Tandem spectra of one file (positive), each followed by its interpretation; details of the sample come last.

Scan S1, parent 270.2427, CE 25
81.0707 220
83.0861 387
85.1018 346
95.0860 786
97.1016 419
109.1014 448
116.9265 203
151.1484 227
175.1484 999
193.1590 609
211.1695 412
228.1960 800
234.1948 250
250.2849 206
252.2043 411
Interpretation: The ion is C16H32NO2+. Observed at 172 s.
Peaks: 228.1960 = C13H26NO2+ loss of C3H6; 211.1695 = C13H23O2+ loss of C3H9N; 193.1590 = C13H21O+ loss of C3H11NO; 175.1484 = C13H19+ loss of C3H13NO2; 151.1484 = C11H19+ loss of C5H13NO2; 109.1014 = C8H13+ loss of C8H19NO2; 97.1016 = C7H13+ loss of C9H19NO2; 95.0860 = C7H11+ loss of C9H21NO2; 85.1018 = C6H13+ loss of C10H19NO2; 83.0861 = C6H11+ loss of C10H21NO2; 81.0707 = C6H9+ loss of C10H23NO2

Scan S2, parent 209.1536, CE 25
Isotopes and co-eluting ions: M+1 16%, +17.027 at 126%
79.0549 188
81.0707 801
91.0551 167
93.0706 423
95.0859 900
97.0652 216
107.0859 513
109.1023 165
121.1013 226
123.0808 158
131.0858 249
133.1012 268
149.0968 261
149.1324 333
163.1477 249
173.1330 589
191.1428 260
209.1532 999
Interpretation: The ion is C13H21O2+. Observed at 172 s.
Peaks: 209.1532 = C13H21O2+ precursor; 173.1330 = C13H17+ loss of 2 H2O; 149.1324 = C11H17+ loss of C2H4O2; 149.0968 = C10H13O+ loss of C3H8O; 133.1012 = C10H13+ loss of C3H8O2; 131.0858 = C10H11+ loss of C3H10O2; 123.0808 = C8H11O+ loss of C5H10O; 121.1013 = C9H13+ loss of C4H8O2; 109.1023 = C8H13+ loss of C5H8O2; 107.0859 = C8H11+ loss of C5H10O2; 97.0652 = C6H9O+ loss of C7H12O; 95.0859 = C7H11+ loss of C6H10O2; 93.0706 = C7H9+ loss of C6H12O2; 91.0551 = C7H7+ loss of C6H14O2; 81.0707 = C6H9+ loss of C7H12O2; 79.0549 = C6H7+ loss of C7H14O2

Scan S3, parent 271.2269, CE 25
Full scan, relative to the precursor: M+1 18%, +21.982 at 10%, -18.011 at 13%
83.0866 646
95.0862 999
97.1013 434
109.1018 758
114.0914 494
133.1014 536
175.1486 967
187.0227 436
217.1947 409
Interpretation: The ion is C16H31O3+. Observed at 178 s.
Peaks: 175.1486 = C13H19+ loss of C3H12O3; 133.1014 = C10H13+ loss of C6H18O3; 109.1018 = C8H13+ loss of C8H18O3; 97.1013 = C7H13+ loss of C9H18O3; 95.0862 = C7H11+ loss of C9H20O3; 83.0866 = C6H11+ loss of C10H20O3

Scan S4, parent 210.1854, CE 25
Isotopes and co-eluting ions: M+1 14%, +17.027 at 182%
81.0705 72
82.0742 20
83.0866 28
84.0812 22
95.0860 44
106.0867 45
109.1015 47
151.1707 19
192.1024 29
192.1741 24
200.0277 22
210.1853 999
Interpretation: The ion is C13H24NO+. Observed at 173 s.
Peaks: 210.1853 = C13H24NO+ precursor; 109.1015 = C8H13+ loss of C5H11NO; 95.0860 = C7H11+ loss of C6H13NO; 84.0812 = C5H10N+ loss of C8H14O; 83.0866 = C6H11+ loss of C7H13NO; 81.0705 = C6H9+ loss of C7H15NO

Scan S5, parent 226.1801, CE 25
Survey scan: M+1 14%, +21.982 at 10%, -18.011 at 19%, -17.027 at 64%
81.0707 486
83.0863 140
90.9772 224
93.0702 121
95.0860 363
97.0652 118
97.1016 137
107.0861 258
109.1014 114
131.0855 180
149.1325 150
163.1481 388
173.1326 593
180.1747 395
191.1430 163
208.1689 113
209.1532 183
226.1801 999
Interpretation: The ion is C13H24NO2+. Observed at 171 s.
Peaks: 226.1801 = C13H24NO2+ precursor; 191.1430 = C13H19O+ loss of H2O + NH3; 180.1747 = C12H22N+ loss of CH2O2; 173.1326 = C13H17+ loss of 2 H2O + NH3; 163.1481 = C12H19+ loss of CH5NO2; 149.1325 = C11H17+ loss of C2H7NO2; 131.0855 = C10H11+ loss of C3H13NO2; 109.1014 = C8H13+ loss of C5H11NO2; 107.0861 = C8H11+ loss of C5H13NO2; 97.1016 = C7H13+ loss of C6H11NO2; 97.0652 = C6H9O+ loss of C7H15NO; 95.0860 = C7H11+ loss of C6H13NO2; 93.0702 = C7H9+ loss of C6H15NO2; 83.0863 = C6H11+ loss of C7H13NO2; 81.0707 = C6H9+ loss of C7H15NO2

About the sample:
Organism or sample type: Homo sapiens
Acquired on: Thermo Q Exactive Orbitrap
This injection: strain: RCC4; extract: methanol-chloroform lipid extraction; medium: DMEM with 10% fetal bovine serum; material: renal cancer cells; method: positive ion mode; genotype: STBD1 knockdown (shSTBD1)
Data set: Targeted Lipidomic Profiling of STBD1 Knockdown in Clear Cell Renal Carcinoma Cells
